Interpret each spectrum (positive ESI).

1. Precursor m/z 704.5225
704.519:999[C38H75NO8P+ precursor] 702.262:55 575.505:8 521.456:7 494.325:8 476.313:7 468.309:12 450.299:6 184.963:7 184.074:604[C5H15NO4P+] 166.063:8 125.001:42[C2H6O4P+] 86.098:19
Interpretation: Fragments are those of a phosphatidylcholine. Mass fits PC 30:1, C38H74NO8P, as [M+H]+. Elutes at 5.6 min.

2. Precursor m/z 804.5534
804.553:999[C46H79NO8P+ precursor] 801.972:15 786.600:110 705.526:13 663.497:12 184.074:314[C5H15NO4P+] 124.999:9
Interpretation: PC 38:7, C46H78NO8P, [M+H]+; phosphatidylcholine by its class-specific fragments. Elutes at 5.6 min.

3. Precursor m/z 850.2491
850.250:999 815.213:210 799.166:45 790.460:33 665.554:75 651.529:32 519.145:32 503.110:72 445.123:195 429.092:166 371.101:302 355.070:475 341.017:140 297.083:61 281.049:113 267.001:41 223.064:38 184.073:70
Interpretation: Not annotated. Elutes at 6.2 min.

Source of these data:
Organism or sample type: Homo sapiens
Sample: method: positive mode QTOF; material: cultured liver cells; strain: Huh-7
Project: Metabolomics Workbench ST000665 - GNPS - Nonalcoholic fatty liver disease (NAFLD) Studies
